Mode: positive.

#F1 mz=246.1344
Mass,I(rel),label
200.128,100,C10H18NO3+
131.059,54,
182.119,39,C10H16NO2+
87.032,27,
70.067,25,
128.106,21,
228.124,16,C11H18NO4+
201.135,12,
114.061,9,
126.059,8,
-> Composition C11H20NO5+; not identified further. Likely class: Carboxylic acids and derivatives. Eluted at 25 s.
Candidates for C11H19NO5 [M+H]+, with the chance of each: 0.11 CC(C)CC(C(=O)O)N1CC(O)CC1C(=O)O; 0.89 not listed

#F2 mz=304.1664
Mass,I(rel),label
188.072,100,C11H10NO2+
146.061,37,C9H8NO+
189.074,12,
72.081,11,C4H10N+
159.095,10,
144.080,10,
132.079,8,
205.098,8,C11H13N2O2+
155.080,5,
170.061,5,C11H8NO+
-> C16H21N3O3, [M+H]+: Val-trp or an isomer (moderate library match). CC(C)C(N)C(=O)NC(Cc1c[nH]c2ccccc12)C(=O)O. Belongs to Carboxylic acids and derivatives. Eluted at 179 s.

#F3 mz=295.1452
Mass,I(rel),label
295.145,100,C18H19N2O2+ (precursor)
195.092,52,C13H11N2+
207.092,19,C14H11N2+
196.096,8,
253.097,8,C15H13N2O2+
235.123,7,C16H15N2+
194.085,7,C13H10N2+•
137.048,4,
119.087,4,C9H11+
236.131,4,
-> Ion C18H19N2O2+, likely [M+H]+ of C18H18N2O2; structure open. Eluted at 265 s.
Candidates for C18H18N2O2 [M+H]+, with the chance of each: 0.28 2-(acridin-9-ylamino)-3-methylbutanoic acid, CC(C)C(Nc1c2ccccc2nc2ccccc12)C(=O)O; 0.72 not listed

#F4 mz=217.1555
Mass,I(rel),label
72.082,100,C4H10N+
116.071,70,C5H10NO2+
70.067,18,
100.073,10,
117.074,8,
110.072,7,
118.086,5,C5H12NO2+
-> Ion C10H21N2O3+, likely [M+H]+ of C10H20N2O3; structure open. Likely class: Carboxylic acids and derivatives. Eluted at 28 s.
Candidates for C10H20N2O3 [M+H]+, with the chance of each: 0.16 Valylvaline, CC(C)C(N)C(=O)NC(C(=O)O)C(C)C; 0.84 not listed

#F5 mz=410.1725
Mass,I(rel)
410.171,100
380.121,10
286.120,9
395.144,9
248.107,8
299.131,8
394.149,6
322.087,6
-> Unknown. Eluted at 273 s.

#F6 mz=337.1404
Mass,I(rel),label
146.061,100,C9H8NO+
188.070,96,
144.081,40,C10H10N+
132.081,30,C9H10N+
130.066,28,C9H8N+
302.102,28,C16H16NO5+
156.080,20,
142.052,19,
183.092,18,C12H11N2+
229.097,14,
-> Ion C16H21N2O6+, likely [M+H]+ of C16H20N2O6; structure open. Eluted at 60 s.
Candidates for C16H20N2O6 [M+H]+, with the chance of each: 0.11 NC(Cc1cn(C2OCC(O)C(O)C2O)c2ccccc12)C(=O)O; 0.09 NC(Cc1cn(C2OC(CO)C(O)C2O)c2ccccc12)C(=O)O (in silico); 0.08 O=C(O)C1Cc2c([nH]c3ccccc23)C(C(O)C(O)C(O)CO)N1; 0.07 NC(Cc1c(C2OCC(O)C(O)C2O)[nH]c2ccccc12)C(=O)O; 0.65 not listed

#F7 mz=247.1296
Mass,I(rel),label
141.103,100,C7H13N2O+
86.097,97,C5H12N+
113.108,69,C6H13N2+
88.040,53,C3H6NO2+
110.024,49,C5H4NO2+
132.103,44,C6H14NO2+
166.086,26,C9H12NO2+
156.102,20,C8H14NO2+
201.124,17,C9H17N2O3+
124.039,12,C6H6NO2+
-> Composition C10H19N2O5+; not identified further. Likely class: Carboxylic acids and derivatives. Eluted at 42 s.

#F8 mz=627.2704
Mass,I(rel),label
314.140,100,C18H20NO4+
177.056,65,C10H9O3+
624.034,29,
315.144,21,
178.062,7,
121.065,6,C8H9O+
-> Composition C36H39N2O8+; not identified further. Eluted at 268 s.

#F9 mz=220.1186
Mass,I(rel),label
124.076,100,C7H10NO+
120.082,92,C8H10N+
98.024,44,C4H4NO2+
90.056,29,C3H8NO2+
95.050,28,C6H7O+
142.087,26,C7H12NO2+
103.055,22,C8H7+
184.097,19,C9H14NO3+
202.109,17,C9H16NO4+
96.082,15,C6H10N+
-> Composition C9H18NO5+; not identified further. Eluted at 37 s.

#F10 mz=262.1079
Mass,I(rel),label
216.103,100,C13H14NO2+
172.076,33,C11H10NO+
91.056,24,
198.091,22,
173.082,17,C8H13O4+
156.081,17,C11H10N+
170.096,16,
217.106,15,
174.089,15,
155.076,15,
-> Ion C14H16NO4+, likely [M+H]+ of C14H15NO4; structure open. Eluted at 256 s.

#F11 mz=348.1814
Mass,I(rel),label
135.045,100,C8H7O2+
330.171,41,C19H24NO4+
136.049,16,
169.064,9,
227.070,9,
199.076,8,C13H11O2+
112.075,7,C6H10NO+
86.097,7,C5H12N+
331.182,5,
123.046,4,
-> Ion C19H26NO5+, likely [M+H]+ of C19H25NO5; structure open. Likely class: Benzodioxoles. Eluted at 285 s.
Candidates for C19H25NO5 [M+H]+, with the chance of each: 0.18 O=C(C=CCCC(O)C(O)c1ccc2c(c1)OCO2)N1CCCCC1 (in silico); 0.82 not listed

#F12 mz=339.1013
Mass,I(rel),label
120.081,100,C8H10N+
100.023,40,C4H6NS+
293.098,34,
247.090,30,C13H15N2OS+
206.066,27,
137.060,26,C8H9O2+
146.027,22,C5H8NO2S+
145.030,19,
166.087,14,C9H12NO2+
177.054,10,C10H9O3+
-> Ion C15H19N2O5S+, likely [M+H]+ of C15H18N2O5S; structure open. Likely class: Carboxylic acids and derivatives. Eluted at 237 s.
Candidates for C15H18N2O5S [M+H]+, with the chance of each: 0.18 CC1(C(=O)O)NC(C(=O)NC(Cc2ccccc2)C(=O)O)CS1 (in silico); 0.03 CC1(C(=O)NC(Cc2ccccc2)C(=O)O)NC(C(=O)O)CS1 (in silico); 0.79 not listed

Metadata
Source given for the study: food metagenome
Instrument: maXis
Study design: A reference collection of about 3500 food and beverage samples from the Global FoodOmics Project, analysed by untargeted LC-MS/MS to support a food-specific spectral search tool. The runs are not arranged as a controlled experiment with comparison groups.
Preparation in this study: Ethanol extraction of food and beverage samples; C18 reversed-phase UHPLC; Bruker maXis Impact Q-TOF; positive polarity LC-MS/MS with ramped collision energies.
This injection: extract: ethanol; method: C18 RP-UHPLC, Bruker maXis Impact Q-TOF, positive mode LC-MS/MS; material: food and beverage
Title: Global Foodomics dataset 3500
Tags: food
